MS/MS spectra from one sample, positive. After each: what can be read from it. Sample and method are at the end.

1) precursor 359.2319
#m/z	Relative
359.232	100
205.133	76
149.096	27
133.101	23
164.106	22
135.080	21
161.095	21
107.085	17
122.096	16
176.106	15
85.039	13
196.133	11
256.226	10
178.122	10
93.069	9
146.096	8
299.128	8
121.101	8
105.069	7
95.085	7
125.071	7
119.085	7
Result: The ion is C21H31N2O3+. Estimated probability 0.93. RT 6.0 min.
Peak assignments: 85.039: C3H5N2O+; 93.069: C7H9+; 95.085: C7H11+; 105.069: C8H9+; 107.085: C8H11+; 119.085: C9H11+; 121.101: C9H13+; 122.096: C8H12N+; 125.071: C6H9N2O+; 133.101: C10H13+; 135.080: C9H11O+; 146.096: C10H12N+; 149.096: C10H13O+; 161.095: C11H13O+; 164.106: C10H14NO+; 176.106: C11H14NO+; 178.122: C11H16NO+; 196.133: C11H18NO2+; 205.133: C12H17N2O+; 359.232: C21H31N2O3+ (precursor)

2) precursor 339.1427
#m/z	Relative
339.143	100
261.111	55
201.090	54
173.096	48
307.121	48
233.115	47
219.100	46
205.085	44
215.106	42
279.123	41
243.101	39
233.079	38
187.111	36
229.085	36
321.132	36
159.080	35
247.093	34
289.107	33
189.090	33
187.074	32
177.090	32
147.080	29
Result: Likely formula C17H22O7 ([M+H]+, ion C17H23O7+). Estimated probability 0.95. RT 6.0 min.
Peak assignments: 147.080: C10H11O+; 159.080: C11H11O+; 173.096: C12H13O+; 177.090: C11H13O2+; 187.074: C12H11O2+; 187.111: C13H15O+; 189.090: C12H13O2+; 201.090: C13H13O2+; 205.085: C12H13O3+; 215.106: C14H15O2+; 229.085: C14H13O3+; 243.101: C15H15O3+ (loss of C2H8O4); 261.111: C15H17O4+ (loss of C2H6O3); 321.132: C17H21O6+ (loss of H2O); 339.143: C17H23O7+ (precursor)

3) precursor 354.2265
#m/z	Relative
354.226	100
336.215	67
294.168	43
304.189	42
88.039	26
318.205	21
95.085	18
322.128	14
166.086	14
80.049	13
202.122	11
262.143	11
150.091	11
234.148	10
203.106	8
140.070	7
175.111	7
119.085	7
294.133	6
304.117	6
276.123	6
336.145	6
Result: The ion is C19H32NO5+. Estimated probability 0.97. RT 6.2 min.
Peak assignments: 80.049: C5H6N+; 88.039: C3H6NO2+; 95.085: C7H11+; 119.085: C9H11+; 140.070: C7H10NO2+; 150.091: C9H12NO+; 166.086: C9H12NO2+; 175.111: C12H15O+; 234.148: C14H20NO2+; 294.168: C16H24NO4+ (loss of C3H8O); 304.189: C18H26NO3+ (loss of CH6O2); 318.205: C19H28NO3+ (loss of 2 H2O); 336.215: C19H30NO4+ (loss of H2O); 354.226: C19H32NO5+ (precursor)

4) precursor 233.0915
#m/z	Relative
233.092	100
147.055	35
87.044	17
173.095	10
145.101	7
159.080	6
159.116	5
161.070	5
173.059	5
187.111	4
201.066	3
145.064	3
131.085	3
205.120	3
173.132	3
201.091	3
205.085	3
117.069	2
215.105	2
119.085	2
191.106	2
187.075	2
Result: Likely formula C12H12N2O3 ([M+H]+, ion C12H13N2O3+). Estimated probability 0.96. RT 6.2 min.
Peak assignments: 87.044: C4H7O2+; 117.069: C9H9+; 119.085: C9H11+; 131.085: C10H11+; 145.064: C10H9O+ (loss of C2H4N2O2); 145.101: C11H13+ (loss of CN2O3); 147.055: C8H7N2O+ (loss of C4H6O2); 159.080: C11H11O+ (loss of CH2N2O2); 161.070: C9H9N2O+ (loss of C3H4O2); 173.059: C11H9O2+ (loss of CH4N2O); 201.066: C11H9N2O2+ (loss of CH4O); 233.092: C12H13N2O3+ (precursor)

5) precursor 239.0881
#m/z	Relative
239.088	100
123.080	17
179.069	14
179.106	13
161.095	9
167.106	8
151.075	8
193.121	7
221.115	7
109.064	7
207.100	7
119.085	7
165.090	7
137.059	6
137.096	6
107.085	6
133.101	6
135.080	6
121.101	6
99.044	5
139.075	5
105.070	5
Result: The ion is C10H16NaO5+. This ion alone may not settle the call. Estimated probability 0.98. RT 6.3 min.
Peak assignments: 99.044: C5H7O2+; 105.070: C8H9+; 107.085: C8H11+; 109.064: C7H9O+; 119.085: C9H11+; 121.101: C9H13+; 123.080: C8H11O+; 135.080: C9H11O+; 137.059: C8H9O2+; 137.096: C9H13O+; 139.075: C8H11O2+; 151.075: C9H11O2+ (loss of CH5NaO3); 165.090: C10H13O2+ (loss of H3NaO3); 179.069: C10H11O3+ (loss of H5NaO2); 239.088: C10H16NaO5+ (precursor)

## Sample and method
Source given for the study: environmental samples
Preparation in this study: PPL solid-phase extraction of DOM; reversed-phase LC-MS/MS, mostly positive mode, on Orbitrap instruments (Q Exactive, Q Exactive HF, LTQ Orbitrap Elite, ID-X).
Sample metadata: extract: PPL solid-phase extraction; material: algae extract 45% in marine DOM; method: laboratory 16
Title: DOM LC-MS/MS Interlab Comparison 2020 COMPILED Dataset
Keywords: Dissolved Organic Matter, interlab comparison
